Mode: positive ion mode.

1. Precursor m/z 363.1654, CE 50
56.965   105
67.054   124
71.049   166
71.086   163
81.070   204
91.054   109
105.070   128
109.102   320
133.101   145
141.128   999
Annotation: C16H27O9+; most likely C16H26O9 as [M+H]+. No structure assigned.
Annotated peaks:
67.054: C5H7+
71.049: C4H7O+
71.086: C5H11+
81.070: C6H9+
91.054: C7H7+
105.070: C8H9+
109.102: C8H13+
133.101: C10H13+
141.128: C9H17O+

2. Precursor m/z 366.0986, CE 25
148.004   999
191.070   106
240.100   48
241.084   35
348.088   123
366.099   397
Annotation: C15H21NNaO6S+; most likely C15H21NO6S as [M+Na]+. No structure assigned.
Annotated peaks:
191.070: C11H11O3+
240.100: C13H15NNaO2+
348.088: C15H19NNaO5S+ loss of H2O
366.099: C15H21NNaO6S+ (precursor)

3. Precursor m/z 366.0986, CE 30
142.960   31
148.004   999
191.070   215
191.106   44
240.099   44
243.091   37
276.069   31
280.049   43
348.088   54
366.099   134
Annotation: C15H21NNaO6S+; most likely C15H21NO6S as [M+Na]+. No structure assigned.
Annotated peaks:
191.070: C11H11O3+
191.106: C12H15O2+
240.099: C13H15NNaO2+
348.088: C15H19NNaO5S+ loss of H2O
366.099: C15H21NNaO6S+ (precursor)

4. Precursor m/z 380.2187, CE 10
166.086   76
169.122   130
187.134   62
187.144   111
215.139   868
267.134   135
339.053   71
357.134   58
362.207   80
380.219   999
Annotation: C19H30N3O5+; most likely C19H29N3O5 as [M+H]+. No structure assigned.
Annotated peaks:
166.086: C9H12NO2+
169.122: C10H17O2+
187.134: C10H19O3+
187.144: C9H19N2O2+
215.139: C10H19N2O3+
267.134: C13H19N2O4+
380.219: C19H30N3O5+ (precursor)

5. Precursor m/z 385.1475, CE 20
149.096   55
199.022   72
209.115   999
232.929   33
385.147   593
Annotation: C16H26NaO9+; most likely C16H26O9 as [M+Na]+. No structure assigned.
Annotated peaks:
149.096: C10H13O+
199.022: C6H8NaO6+
209.115: C10H18NaO3+
385.147: C16H26NaO9+ (precursor)

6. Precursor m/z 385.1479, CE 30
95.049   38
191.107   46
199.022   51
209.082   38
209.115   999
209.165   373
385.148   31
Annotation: C16H26NaO9+; most likely C16H26O9 as [M+Na]+. No structure assigned.
Annotated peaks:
191.107: C12H15O2+
199.022: C6H8NaO6+
209.115: C10H18NaO3+
385.148: C16H26NaO9+ (precursor)

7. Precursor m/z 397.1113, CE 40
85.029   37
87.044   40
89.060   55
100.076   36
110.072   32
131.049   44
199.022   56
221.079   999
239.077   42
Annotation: C16H22NaO10+; most likely C16H22O10 as [M+Na]+. No structure assigned.
Annotated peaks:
87.044: C4H7O2+
89.060: C4H9O2+
131.049: C9H7O+
199.022: C6H8NaO6+
221.079: C10H14NaO4+
239.077: C8H15O8+

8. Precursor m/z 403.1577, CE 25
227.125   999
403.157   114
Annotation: Ion formula C16H28NaO10+; adduct and structure open.
Annotated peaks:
227.125: C10H20NaO4+
403.157: C16H28NaO10+ (precursor)

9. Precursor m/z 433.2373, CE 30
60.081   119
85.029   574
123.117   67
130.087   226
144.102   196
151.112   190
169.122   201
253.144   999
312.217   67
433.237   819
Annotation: C20H37N2O6S+; most likely C20H36N2O6S as [M+H]+. No structure assigned.
Structure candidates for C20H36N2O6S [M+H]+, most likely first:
CCCCCC=CC(CC(=O)OC(CC(=O)[O-])C[N+](C)(C)C)SCC(N)C(=O)O (in silico) 14%
CCCCCC=CC(CC(=O)OC(CCC(=O)[O-])[N+](C)(C)C)SCC(N)C(=O)O (in silico) 3%
not listed 83%
Annotated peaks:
60.081: C3H10N+
85.029: C4H5O2+
123.117: C9H15+
130.087: C6H12NO2+
144.102: C7H14NO2+
151.112: C10H15O+
169.122: C10H17O2+
253.144: C14H21O4+
312.217: C17H30NO4+
433.237: C20H37N2O6S+ (precursor)

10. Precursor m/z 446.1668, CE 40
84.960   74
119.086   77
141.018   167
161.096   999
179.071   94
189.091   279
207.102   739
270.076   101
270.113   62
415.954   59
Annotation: C19H28NO11+; most likely C19H24O11 as [M+NH4]+. No structure assigned.
Annotated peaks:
119.086: C9H11+
141.018: C6H5O4+
161.096: C11H13O+
179.071: C10H11O3+
189.091: C12H13O2+
207.102: C12H15O3+
270.113: C16H16NO3+

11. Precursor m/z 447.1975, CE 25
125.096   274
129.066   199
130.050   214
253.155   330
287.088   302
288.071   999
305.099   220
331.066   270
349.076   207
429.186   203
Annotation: Ion formula C19H31N2O10+; adduct and structure open. Class: Carboxylic acids and derivatives.
Annotated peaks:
125.096: C8H13O+
129.066: C5H9N2O2+
130.050: C5H8NO3+
253.155: C13H21N2O3+
287.088: C11H15N2O7+
288.071: C11H14NO8+
305.099: C11H17N2O8+
331.066: C13H15O10+
429.186: C19H29N2O9+ loss of H2O

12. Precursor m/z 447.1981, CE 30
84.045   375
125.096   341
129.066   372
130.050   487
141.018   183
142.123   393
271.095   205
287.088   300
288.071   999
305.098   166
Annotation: Ion formula C19H31N2O10+; adduct and structure open. Class: Carboxylic acids and derivatives.
Annotated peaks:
84.045: C4H6NO+
125.096: C8H13O+
129.066: C5H9N2O2+
130.050: C5H8NO3+
141.018: C6H5O4+
142.123: C8H16NO+
287.088: C11H15N2O7+
288.071: C11H14NO8+
305.098: C11H17N2O8+

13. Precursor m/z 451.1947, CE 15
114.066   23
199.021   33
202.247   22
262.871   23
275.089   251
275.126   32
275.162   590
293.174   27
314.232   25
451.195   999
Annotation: C21H32NaO9+; most likely C21H32O9 as [M+Na]+. No structure assigned.
Annotated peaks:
199.021: C6H8NaO6+
275.089: C13H16NaO5+
275.126: C14H20NaO4+
275.162: C15H24NaO3+
293.174: C15H26NaO4+
451.195: C21H32NaO9+ (precursor)

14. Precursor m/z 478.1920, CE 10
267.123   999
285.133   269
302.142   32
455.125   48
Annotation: C20H32NO12+; most likely C20H28O12 as [M+NH4]+. No structure assigned.
Annotated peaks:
267.123: C14H19O5+
285.133: C14H21O6+

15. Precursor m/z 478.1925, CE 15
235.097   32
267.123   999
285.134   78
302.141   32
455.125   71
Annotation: C20H32NO12+; most likely C20H28O12 as [M+NH4]+. No structure assigned.
Annotated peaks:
267.123: C14H19O5+
285.134: C14H21O6+

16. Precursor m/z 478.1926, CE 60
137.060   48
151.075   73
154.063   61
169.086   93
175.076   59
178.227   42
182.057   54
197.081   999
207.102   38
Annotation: C20H32NO12+; most likely C20H28O12 as [M+NH4]+. No structure assigned.
Annotated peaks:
137.060: C8H9O2+
151.075: C9H11O2+
169.086: C9H13O3+
175.076: C11H11O2+
197.081: C10H13O4+

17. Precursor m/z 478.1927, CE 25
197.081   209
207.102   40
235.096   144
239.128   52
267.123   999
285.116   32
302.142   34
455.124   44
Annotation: C20H32NO12+; most likely C20H28O12 as [M+NH4]+. No structure assigned.
Annotated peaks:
197.081: C10H13O4+
207.102: C12H15O3+
235.096: C13H15O4+
239.128: C13H19O4+
267.123: C14H19O5+

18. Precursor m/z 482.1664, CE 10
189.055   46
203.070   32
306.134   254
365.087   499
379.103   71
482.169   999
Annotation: Ion formula C22H28NO11+; adduct and structure open.
Annotated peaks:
189.055: C11H9O3+
203.070: C12H11O3+
306.134: C16H20NO5+
365.087: C17H17O9+
379.103: C18H19O9+
482.169: C22H28NO11+ (precursor)

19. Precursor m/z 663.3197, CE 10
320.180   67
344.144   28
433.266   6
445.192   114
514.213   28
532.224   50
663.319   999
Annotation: C27H47N6O13+; most likely C27H46N6O13 as [M+H]+. No structure assigned.
Annotated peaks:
433.266: C19H37N4O7+
445.192: C17H33O13+
514.213: C18H34N4O13+•
663.319: C27H47N6O13+ (precursor)

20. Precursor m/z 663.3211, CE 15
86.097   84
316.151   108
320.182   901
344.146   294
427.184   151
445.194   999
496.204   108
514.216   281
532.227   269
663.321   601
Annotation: C27H47N6O13+; most likely C27H46N6O13 as [M+H]+. No structure assigned.
Annotated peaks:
86.097: C5H12N+
316.151: C13H22N3O6+
320.182: C13H26N3O6+
344.146: C14H22N3O7+
427.184: C18H27N4O8+
445.194: C18H29N4O9+
496.204: C20H34NO13+
514.216: C21H32N5O10+
532.227: C21H34N5O11+
663.321: C27H47N6O13+ (precursor)

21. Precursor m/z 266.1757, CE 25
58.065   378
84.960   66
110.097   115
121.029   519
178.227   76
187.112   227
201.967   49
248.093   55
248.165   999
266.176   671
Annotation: Ion formula C15H24NO3+; adduct and structure open.
Annotated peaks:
58.065: C3H8N+
110.097: C7H12N+
121.029: C7H5O2+
187.112: C13H15O+ loss of C2H9NO2
248.165: C15H22NO2+ loss of H2O
266.176: C15H24NO3+ (precursor)

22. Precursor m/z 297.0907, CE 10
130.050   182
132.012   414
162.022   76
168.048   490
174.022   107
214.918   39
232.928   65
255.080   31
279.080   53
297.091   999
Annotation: Tentative composition C13H17N2O4S+. Class: Carboxylic acids and derivatives.
Annotated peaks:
130.050: C5H8NO3+
132.012: C4H6NO2S+
162.022: C5H8NO3S+
168.048: C8H10NOS+
174.022: C6H8NO3S+
255.080: C11H15N2O3S+ loss of C2H2O
279.080: C13H15N2O3S+ loss of H2O
297.091: C13H17N2O4S+ (precursor)

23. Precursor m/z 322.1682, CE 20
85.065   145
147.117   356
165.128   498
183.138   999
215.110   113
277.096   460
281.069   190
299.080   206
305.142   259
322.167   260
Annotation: Ion formula C14H28NO5S+; adduct and structure open. Class: Carboxylic acids and derivatives.
Annotated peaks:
85.065: C5H9O+
147.117: C11H15+
165.128: C11H17O+
183.138: C11H19O2+
215.110: C11H19O2S+
305.142: C14H25O5S+ loss of NH3
322.167: C14H28NO5S+ (precursor)

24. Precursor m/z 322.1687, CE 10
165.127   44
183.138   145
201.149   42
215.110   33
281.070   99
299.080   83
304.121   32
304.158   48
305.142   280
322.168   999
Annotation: C14H28NO5S+; most likely C14H27NO5S as [M+H]+. No structure assigned. Class: Carboxylic acids and derivatives.
Annotated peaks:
165.127: C11H17O+
183.138: C11H19O2+
201.149: C11H21O3+
215.110: C11H19O2S+
304.158: C14H26NO4S+ loss of H2O
305.142: C14H25O5S+ loss of NH3
322.168: C14H28NO5S+ (precursor)

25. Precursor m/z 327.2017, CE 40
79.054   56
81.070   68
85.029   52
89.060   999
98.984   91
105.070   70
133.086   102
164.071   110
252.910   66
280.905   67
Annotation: C14H30O8, seen as [M+H]+; assigned to heptaethylene glycol, OCCOCCOCCOCCOCCOCCOCCO. Class: Organooxygen compounds.
Structure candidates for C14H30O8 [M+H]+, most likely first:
heptaethylene glycol, OCCOCCOCCOCCOCCOCCOCCO 94%
not listed 6%
Annotated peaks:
79.054: C6H7+
81.070: C6H9+
85.029: C4H5O2+
89.060: C4H9O2+ from *CCOCCO
105.070: C8H9+
133.086: C6H13O3+ from *CCOCCOCCO

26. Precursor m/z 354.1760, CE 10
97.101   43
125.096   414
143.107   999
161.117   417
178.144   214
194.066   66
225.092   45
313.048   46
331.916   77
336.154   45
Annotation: Ion formula C14H28NO9+; adduct and structure open.
Annotated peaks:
97.101: C7H13+
125.096: C8H13O+
143.107: C8H15O2+
161.117: C8H17O3+
178.144: C8H20NO3+
194.066: C6H12NO6+

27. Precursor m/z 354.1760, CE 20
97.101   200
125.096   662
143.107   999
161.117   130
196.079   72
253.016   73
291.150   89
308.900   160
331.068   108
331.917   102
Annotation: C14H28NO9+; most likely C14H24O9 as [M+NH4]+. No structure assigned.
Annotated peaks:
97.101: C7H13+
125.096: C8H13O+
143.107: C8H15O2+
161.117: C8H17O3+

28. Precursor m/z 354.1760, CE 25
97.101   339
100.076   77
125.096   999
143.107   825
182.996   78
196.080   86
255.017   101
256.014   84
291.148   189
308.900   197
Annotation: C14H28NO9+; most likely C14H24O9 as [M+NH4]+. No structure assigned.
Annotated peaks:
97.101: C7H13+
125.096: C8H13O+
143.107: C8H15O2+

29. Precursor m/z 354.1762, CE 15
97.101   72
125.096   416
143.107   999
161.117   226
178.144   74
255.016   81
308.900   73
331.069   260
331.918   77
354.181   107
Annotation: C14H28NO9+; most likely C14H24O9 as [M+NH4]+. No structure assigned.
Annotated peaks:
97.101: C7H13+
125.096: C8H13O+
143.107: C8H15O2+
161.117: C8H17O3+
178.144: C8H20NO3+

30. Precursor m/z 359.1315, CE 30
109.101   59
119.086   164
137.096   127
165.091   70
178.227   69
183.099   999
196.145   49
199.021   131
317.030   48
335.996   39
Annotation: C14H24NaO9+; most likely C14H24O9 as [M+Na]+. No structure assigned.
Annotated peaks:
109.101: C8H13+
119.086: C9H11+
137.096: C9H13O+
165.091: C10H13O2+
183.099: C8H16NaO3+
199.021: C6H8NaO6+

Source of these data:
Source given for the study: Homo sapiens
Dataset: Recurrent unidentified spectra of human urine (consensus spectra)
